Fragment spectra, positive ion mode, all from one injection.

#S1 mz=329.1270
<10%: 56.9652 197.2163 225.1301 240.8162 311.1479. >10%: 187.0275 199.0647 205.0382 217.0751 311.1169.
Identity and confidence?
Unknown. Eluted at 55 s.

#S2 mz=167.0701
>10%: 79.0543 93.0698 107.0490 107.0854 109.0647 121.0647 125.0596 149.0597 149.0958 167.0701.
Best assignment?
The ion is C9H11O3+. Eluted at 56 s.
Peak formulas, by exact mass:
  m/z 79.0543 C6H7+
  m/z 93.0698 C7H9+
  m/z 107.0490 C7H7O+
  m/z 109.0647 C7H9O+
  m/z 121.0647 C8H9O+
  m/z 125.0596 C7H9O2+
  m/z 149.0597 C9H9O2+
  m/z 167.0701 C9H11O3+ precursor

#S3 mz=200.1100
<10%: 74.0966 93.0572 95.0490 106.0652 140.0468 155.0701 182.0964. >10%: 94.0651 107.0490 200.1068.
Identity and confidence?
Unknown. Eluted at 56 s.

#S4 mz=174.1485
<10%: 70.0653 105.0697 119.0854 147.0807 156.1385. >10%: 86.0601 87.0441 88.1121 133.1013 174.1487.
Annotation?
Likely formula C9H19NO2 ([M+H]+, ion C9H20NO2+). Class: Carboxylic acids and derivatives. Eluted at 57 s.
Structure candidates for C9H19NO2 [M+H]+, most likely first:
  4-(pentylamino)butanoic acid, CCCCCNCCCC(=O)O, p=0.31
  4-(3-methylbutylamino)butanoic acid, CC(C)CCNCCCC(=O)O, p=0.05
  none of these, p=0.64
Peak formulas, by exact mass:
  m/z 70.0653 C4H8N+
  m/z 86.0601 C4H8NO+
  m/z 87.0441 C4H7O2+
  m/z 88.1121 C5H14N+
  m/z 156.1385 C9H18NO+
  m/z 174.1487 C9H20NO2+ precursor

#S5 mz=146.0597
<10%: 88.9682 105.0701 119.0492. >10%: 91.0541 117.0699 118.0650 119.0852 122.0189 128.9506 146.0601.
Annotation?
The ion is C9H8NO+. Eluted at 57 s.
Peak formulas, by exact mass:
  m/z 91.0541 C7H7+
  m/z 118.0650 C8H8N+
  m/z 119.0492 C8H7O+
  m/z 146.0601 C9H8NO+ precursor

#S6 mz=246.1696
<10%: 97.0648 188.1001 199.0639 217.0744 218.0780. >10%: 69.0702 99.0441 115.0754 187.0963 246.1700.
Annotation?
Ion formula probably C12H24NO4+. Class: Organonitrogen compounds. Eluted at 57 s.
Peak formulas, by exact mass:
  m/z 69.0702 C5H9+
  m/z 99.0441 C5H7O2+
  m/z 115.0754 C6H11O2+
  m/z 187.0963 C9H15O4+
  m/z 246.1700 C12H24NO4+ precursor

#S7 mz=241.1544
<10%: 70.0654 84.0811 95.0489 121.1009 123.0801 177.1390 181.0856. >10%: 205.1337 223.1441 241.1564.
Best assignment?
No annotation. Eluted at 59 s.

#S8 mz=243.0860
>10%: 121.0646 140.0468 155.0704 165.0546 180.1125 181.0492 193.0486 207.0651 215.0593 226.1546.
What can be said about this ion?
Likely formula C11H14O6 ([M+H]+, ion C11H15O6+). Eluted at 63 s.
Structure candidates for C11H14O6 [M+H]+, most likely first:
  2,3-dihydroxy-1-(4-hydroxy-3,5-dimethoxyphenyl)propan-1-one, COc1cc(C(=O)C(O)CO)cc(OC)c1O, p=0.48
  methyl 2-hydroxy-2-(4-hydroxy-3,5-dimethoxyphenyl)acetate, COC(=O)C(O)c1cc(OC)c(O)c(OC)c1, p=0.04
  none of these, p=0.48
Peak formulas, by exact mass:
  m/z 121.0646 C8H9O+
  m/z 140.0468 C7H8O3+•
  m/z 155.0704 C8H11O3+
  m/z 165.0546 C9H9O3+
  m/z 181.0492 C9H9O4+
  m/z 193.0486 C10H9O4+
  m/z 207.0651 C11H11O4+

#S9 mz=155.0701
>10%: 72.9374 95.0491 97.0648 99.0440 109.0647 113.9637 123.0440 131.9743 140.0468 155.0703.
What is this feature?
Likely formula C8H10O3 ([M+H]+, ion C8H11O3+). Class: Phenols. Eluted at 66 s.
Structure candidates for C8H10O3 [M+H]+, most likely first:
  Syringol, COc1cccc(OC)c1O, p=0.39
  2,5-Dimethoxyphenol, COc1ccc(OC)c(O)c1, p=0.06
  2,4-Dimethoxyphenol, COc1ccc(O)c(OC)c1, p=0.04
  none of these, p=0.51
Peak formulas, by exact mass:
  m/z 95.0491 C6H7O+
  m/z 97.0648 C6H9O+
  m/z 99.0440 C5H7O2+
  m/z 109.0647 C7H9O+
  m/z 123.0440 C7H7O2+
  m/z 140.0468 C7H8O3+•
  m/z 155.0703 C8H11O3+ precursor

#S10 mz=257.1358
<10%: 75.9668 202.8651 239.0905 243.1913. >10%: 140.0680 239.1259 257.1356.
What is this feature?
No confident match or formula. Eluted at 66 s.

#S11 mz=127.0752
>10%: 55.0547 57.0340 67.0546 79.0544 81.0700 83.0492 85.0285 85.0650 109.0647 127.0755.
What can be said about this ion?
Likely formula C7H10O2 ([M+H]+, ion C7H11O2+). Eluted at 71 s.
Structure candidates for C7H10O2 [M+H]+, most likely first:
  2-oxohept-3-enal, CCCC=CC(=O)C=O, p=0.04
  5-propylfuran-3-one, CCCC1=CC(=O)CO1, p=0.04
  2-propylbut-2-enedial, CCCC(C=O)=CC=O, p=0.04
  4-oxohept-2-enal, CCCC(=O)C=CC=O, p=0.04
  none of these, p=0.84
Peak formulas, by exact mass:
  m/z 55.0547 C4H7+
  m/z 57.0340 C3H5O+
  m/z 67.0546 C5H7+
  m/z 79.0544 C6H7+
  m/z 81.0700 C6H9+
  m/z 83.0492 C5H7O+
  m/z 85.0285 C4H5O2+
  m/z 85.0650 C5H9O+
  m/z 109.0647 C7H9O+
  m/z 127.0755 C7H11O2+ precursor

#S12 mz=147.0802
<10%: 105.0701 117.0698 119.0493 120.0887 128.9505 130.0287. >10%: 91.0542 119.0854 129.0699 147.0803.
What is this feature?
The ion is C10H11O+. Eluted at 83 s.
Peak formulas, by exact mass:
  m/z 91.0542 C7H7+
  m/z 105.0701 C8H9+
  m/z 117.0698 C9H9+
  m/z 119.0493 C8H7O+
  m/z 119.0854 C9H11+
  m/z 129.0699 C10H9+
  m/z 147.0803 C10H11O+ precursor

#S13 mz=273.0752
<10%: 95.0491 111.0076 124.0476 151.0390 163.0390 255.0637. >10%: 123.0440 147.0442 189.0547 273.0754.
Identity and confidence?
The ion is C15H13O5+. Eluted at 86 s.
Peak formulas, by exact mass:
  m/z 95.0491 C6H7O+
  m/z 111.0076 C5H3O3+
  m/z 123.0440 C7H7O2+
  m/z 147.0442 C9H7O2+
  m/z 151.0390 C8H7O3+
  m/z 163.0390 C9H7O3+
  m/z 189.0547 C11H9O3+
  m/z 273.0754 C15H13O5+ precursor

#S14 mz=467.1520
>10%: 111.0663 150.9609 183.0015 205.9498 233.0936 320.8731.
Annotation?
Unknown. Eluted at 91 s.

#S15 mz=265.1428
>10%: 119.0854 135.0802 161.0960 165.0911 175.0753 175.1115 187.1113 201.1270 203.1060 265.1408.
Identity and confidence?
Unassigned. Eluted at 93 s.

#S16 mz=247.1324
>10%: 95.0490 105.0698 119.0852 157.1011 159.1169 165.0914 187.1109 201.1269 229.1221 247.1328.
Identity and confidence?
The ion is C15H19O3+. Eluted at 94 s.
Peak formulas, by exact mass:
  m/z 95.0490 C6H7O+
  m/z 105.0698 C8H9+
  m/z 119.0852 C9H11+
  m/z 157.1011 C12H13+
  m/z 159.1169 C12H15+
  m/z 165.0914 C10H13O2+
  m/z 187.1109 C13H15O+
  m/z 201.1269 C14H17O+
  m/z 229.1221 C15H17O2+
  m/z 247.1328 C15H19O3+ precursor

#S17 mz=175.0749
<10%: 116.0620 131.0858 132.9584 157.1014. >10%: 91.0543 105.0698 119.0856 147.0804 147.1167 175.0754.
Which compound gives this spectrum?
The ion is C11H11O2+. Class: Coumarins and derivatives. Eluted at 95 s.
Peak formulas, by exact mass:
  m/z 91.0543 C7H7+
  m/z 105.0698 C8H9+
  m/z 116.0620 C9H8+•
  m/z 119.0856 C9H11+
  m/z 131.0858 C10H11+
  m/z 147.0804 C10H11O+
  m/z 175.0754 C11H11O2+ precursor

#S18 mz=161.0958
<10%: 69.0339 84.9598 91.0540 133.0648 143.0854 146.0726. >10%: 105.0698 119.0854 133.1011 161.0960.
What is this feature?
The ion is C11H13O+. Eluted at 97 s.
Peak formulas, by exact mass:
  m/z 69.0339 C4H5O+
  m/z 91.0540 C7H7+
  m/z 105.0698 C8H9+
  m/z 119.0854 C9H11+
  m/z 133.0648 C9H9O+
  m/z 133.1011 C10H13+
  m/z 143.0854 C11H11+
  m/z 146.0726 C10H10O+•
  m/z 161.0960 C11H13O+ precursor

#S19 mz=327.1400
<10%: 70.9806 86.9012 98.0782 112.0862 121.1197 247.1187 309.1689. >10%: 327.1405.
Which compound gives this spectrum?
Unknown. Eluted at 97 s.

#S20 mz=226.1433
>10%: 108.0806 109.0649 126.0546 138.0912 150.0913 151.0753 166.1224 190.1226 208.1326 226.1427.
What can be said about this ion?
Likely formula C12H19NO3 ([M+H]+, ion C12H20NO3+). Eluted at 102 s.
Peak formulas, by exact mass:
  m/z 108.0806 C7H10N+
  m/z 109.0649 C7H9O+
  m/z 126.0546 C6H8NO2+
  m/z 138.0912 C8H12NO+
  m/z 150.0913 C9H12NO+
  m/z 151.0753 C9H11O2+
  m/z 166.1224 C10H16NO+
  m/z 190.1226 C12H16NO+
  m/z 208.1326 C12H18NO2+
  m/z 226.1427 C12H20NO3+ precursor

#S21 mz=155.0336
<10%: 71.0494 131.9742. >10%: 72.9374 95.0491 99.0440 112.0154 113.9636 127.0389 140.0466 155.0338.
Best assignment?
Likely formula C7H6O4 ([M+H]+, ion C7H7O4+). Eluted at 104 s.
Peak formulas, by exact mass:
  m/z 71.0494 C4H7O+
  m/z 99.0440 C5H7O2+
  m/z 112.0154 C5H4O3+•
  m/z 127.0389 C6H7O3+
  m/z 155.0338 C7H7O4+ precursor

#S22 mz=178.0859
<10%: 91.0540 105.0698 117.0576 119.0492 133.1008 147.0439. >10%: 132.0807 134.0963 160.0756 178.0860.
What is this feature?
Likely formula C10H11NO2 ([M+H]+, ion C10H12NO2+). Eluted at 106 s.
Structure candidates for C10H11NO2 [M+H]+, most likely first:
  CN1CC23CC1C=CC2=CC(=O)O3, p=0.06
  3-(methylaminomethyl)-3H-2-benzofuran-1-one, CNCC1OC(=O)c2ccccc21, p=0.06
  none of these, p=0.88
Peak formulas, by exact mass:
  m/z 91.0540 C7H7+
  m/z 105.0698 C8H9+
  m/z 119.0492 C8H7O+
  m/z 132.0807 C9H10N+
  m/z 134.0963 C9H12N+
  m/z 147.0439 C9H7O2+
  m/z 160.0756 C10H10NO+
  m/z 178.0860 C10H12NO2+ precursor

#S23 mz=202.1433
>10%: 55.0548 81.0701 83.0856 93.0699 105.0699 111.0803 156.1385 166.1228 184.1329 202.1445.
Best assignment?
Likely formula C10H19NO3 ([M+H]+, ion C10H20NO3+). Eluted at 109 s.
Peak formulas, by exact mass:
  m/z 55.0548 C4H7+
  m/z 81.0701 C6H9+
  m/z 83.0856 C6H11+
  m/z 93.0699 C7H9+
  m/z 105.0699 C8H9+
  m/z 111.0803 C7H11O+
  m/z 156.1385 C9H18NO+
  m/z 166.1228 C10H16NO+
  m/z 184.1329 C10H18NO2+
  m/z 202.1445 C10H20NO3+ precursor

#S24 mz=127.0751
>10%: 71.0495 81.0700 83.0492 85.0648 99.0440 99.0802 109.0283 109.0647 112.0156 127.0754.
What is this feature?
The ion is C7H11O2+. Eluted at 111 s.
Peak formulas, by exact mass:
  m/z 71.0495 C4H7O+
  m/z 81.0700 C6H9+
  m/z 83.0492 C5H7O+
  m/z 85.0648 C5H9O+
  m/z 99.0440 C5H7O2+
  m/z 99.0802 C6H11O+
  m/z 109.0647 C7H9O+
  m/z 127.0754 C7H11O2+ precursor

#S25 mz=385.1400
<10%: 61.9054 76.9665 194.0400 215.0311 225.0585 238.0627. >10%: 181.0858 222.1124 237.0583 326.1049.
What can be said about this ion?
No annotation. Eluted at 112 s.

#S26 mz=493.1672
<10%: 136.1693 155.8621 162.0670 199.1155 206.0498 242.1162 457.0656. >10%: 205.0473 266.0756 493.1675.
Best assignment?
Likely formula C22H30O11 ([M+Na]+, ion C22H30NaO11+). Eluted at 115 s.
Structure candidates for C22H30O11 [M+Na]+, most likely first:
  COc1cc(C(O)C(CO)Oc2c(OC)cc(C(O)C(O)CO)cc2OC)cc(OC)c1O (in silico), p=0.18
  none of these, p=0.82
Peak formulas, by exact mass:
  m/z 205.0473 C9H10NaO4+
  m/z 266.0756 C11H15NaO6+•
  m/z 493.1675 C22H30NaO11+ precursor

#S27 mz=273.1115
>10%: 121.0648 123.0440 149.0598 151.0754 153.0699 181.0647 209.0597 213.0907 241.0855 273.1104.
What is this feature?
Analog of Rhapontigenin (COc1ccc(C=Cc2cc(O)cc(O)c2)cc1O); mass difference +14.0157, +CH2. Likely C16H16O4, observed as [M+H]+. Treat the relationship as a lead only. Eluted at 116 s.
Peak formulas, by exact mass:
  m/z 121.0648 C8H9O+
  m/z 123.0440 C7H7O2+
  m/z 149.0598 C9H9O2+
  m/z 151.0754 C9H11O2+
  m/z 153.0699 C12H9+
  m/z 181.0647 C13H9O+
  m/z 209.0597 C14H9O2+
  m/z 213.0907 C14H13O2+
  m/z 241.0855 C15H13O3+
  m/z 273.1104 C16H17O4+ precursor

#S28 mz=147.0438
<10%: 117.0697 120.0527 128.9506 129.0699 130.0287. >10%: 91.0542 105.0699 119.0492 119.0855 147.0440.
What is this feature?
The ion is C9H7O2+. May be an in-source fragment. Eluted at 117 s.
Peak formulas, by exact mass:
  m/z 91.0542 C7H7+
  m/z 119.0492 C8H7O+
  m/z 147.0440 C9H7O2+ precursor

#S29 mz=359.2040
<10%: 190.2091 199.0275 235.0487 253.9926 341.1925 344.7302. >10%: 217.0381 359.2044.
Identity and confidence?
No annotation. Eluted at 119 s.

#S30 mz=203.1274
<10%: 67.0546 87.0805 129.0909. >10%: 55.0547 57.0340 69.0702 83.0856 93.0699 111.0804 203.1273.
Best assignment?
The ion is C10H19O4+. Eluted at 129 s.
Structure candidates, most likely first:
  O=C(CCCCCCO)OCC(O)CO as [M+H-H2O]+ (in silico), p=0.11
  2,3-dihydroxypropyl hept-4-enoate, CCC=CCCC(=O)OCC(O)CO as [M+H]+, p=0.04
  none of these, p=0.85
Peak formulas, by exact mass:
  m/z 55.0547 C4H7+
  m/z 57.0340 C3H5O+
  m/z 67.0546 C5H7+
  m/z 69.0702 C5H9+
  m/z 83.0856 C6H11+
  m/z 87.0805 C5H11O+
  m/z 93.0699 C7H9+
  m/z 111.0804 C7H11O+
  m/z 129.0909 C7H13O2+
  m/z 203.1273 C10H19O4+ precursor

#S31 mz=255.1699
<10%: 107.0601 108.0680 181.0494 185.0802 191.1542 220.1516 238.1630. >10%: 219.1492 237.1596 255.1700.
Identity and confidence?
Likely formula C13H22N2O3 ([M+H]+, ion C13H23N2O3+). Eluted at 131 s.
Structure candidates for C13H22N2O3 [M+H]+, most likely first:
  O=C(O)CCCCCCCCC(O)c1cnc[nH]1 (in silico), p=0.11
  none of these, p=0.89
Peak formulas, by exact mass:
  m/z 107.0601 C6H7N2+
  m/z 191.1542 C12H19N2+
  m/z 219.1492 C13H19N2O+
  m/z 237.1596 C13H21N2O2+
  m/z 255.1700 C13H23N2O3+ precursor

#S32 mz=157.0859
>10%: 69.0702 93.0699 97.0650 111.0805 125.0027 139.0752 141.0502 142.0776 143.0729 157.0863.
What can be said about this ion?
The ion is C8H13O3+. Eluted at 134 s.
Peak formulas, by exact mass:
  m/z 69.0702 C5H9+
  m/z 93.0699 C7H9+
  m/z 97.0650 C6H9O+
  m/z 111.0805 C7H11O+
  m/z 139.0752 C8H11O2+
  m/z 157.0863 C8H13O3+ precursor

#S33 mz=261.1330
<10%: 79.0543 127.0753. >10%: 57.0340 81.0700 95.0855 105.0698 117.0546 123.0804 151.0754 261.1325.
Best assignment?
The ion is C12H21O6+. Eluted at 134 s.
Peak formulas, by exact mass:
  m/z 57.0340 C3H5O+
  m/z 79.0543 C6H7+
  m/z 81.0700 C6H9+
  m/z 95.0855 C7H11+
  m/z 105.0698 C8H9+
  m/z 117.0546 C5H9O3+
  m/z 127.0753 C7H11O2+
  m/z 151.0754 C9H11O2+
  m/z 261.1325 C12H21O6+ precursor

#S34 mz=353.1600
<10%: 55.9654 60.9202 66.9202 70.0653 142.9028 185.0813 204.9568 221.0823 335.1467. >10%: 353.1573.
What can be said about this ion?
Unknown. Eluted at 134 s.

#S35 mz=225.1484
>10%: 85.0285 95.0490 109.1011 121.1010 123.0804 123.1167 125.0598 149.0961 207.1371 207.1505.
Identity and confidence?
The ion is C13H21O3+. Eluted at 137 s.
Peak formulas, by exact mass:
  m/z 85.0285 C4H5O2+
  m/z 95.0490 C6H7O+
  m/z 109.1011 C8H13+
  m/z 123.1167 C9H15+
  m/z 125.0598 C7H9O2+
  m/z 149.0961 C10H13O+
  m/z 207.1371 C13H19O2+

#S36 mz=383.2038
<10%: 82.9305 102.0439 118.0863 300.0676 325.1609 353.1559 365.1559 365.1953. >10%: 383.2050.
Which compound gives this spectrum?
Not annotated. Eluted at 141 s.

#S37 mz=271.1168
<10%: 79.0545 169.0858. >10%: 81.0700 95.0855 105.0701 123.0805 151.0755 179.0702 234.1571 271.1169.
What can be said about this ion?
C13H19O6+ fits the precursor and fragments; [M+H]+ of C13H18O6. Structure not assigned. Eluted at 142 s.
Peak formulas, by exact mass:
  m/z 79.0545 C6H7+
  m/z 81.0700 C6H9+
  m/z 95.0855 C7H11+
  m/z 105.0701 C8H9+
  m/z 151.0755 C9H11O2+
  m/z 169.0858 C9H13O3+
  m/z 179.0702 C10H11O3+
  m/z 271.1169 C13H19O6+ precursor

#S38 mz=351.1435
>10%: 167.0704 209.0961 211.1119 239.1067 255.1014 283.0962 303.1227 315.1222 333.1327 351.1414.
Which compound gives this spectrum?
The ion is C18H23O7+. Another ion of the same compound would help confirm this. Eluted at 142 s.
Peak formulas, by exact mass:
  m/z 167.0704 C9H11O3+
  m/z 209.0961 C15H13O+
  m/z 211.1119 C15H15O+
  m/z 239.1067 C16H15O2+
  m/z 255.1014 C16H15O3+
  m/z 283.0962 C17H15O4+
  m/z 303.1227 C17H19O5+
  m/z 315.1222 C18H19O5+
  m/z 333.1327 C18H21O6+
  m/z 351.1414 C18H23O7+ precursor

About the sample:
Species: Homo sapiens
MS platform: Q Exactive
Preparation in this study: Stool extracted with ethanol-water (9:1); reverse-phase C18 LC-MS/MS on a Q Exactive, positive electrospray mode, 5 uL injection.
Time: visit 2
Treatment: sleep restriction/sleep loss
Extract: ethanol-water (9:1)
Material: stool
Method: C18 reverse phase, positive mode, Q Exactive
Study: ONR Primary - Stool
Repository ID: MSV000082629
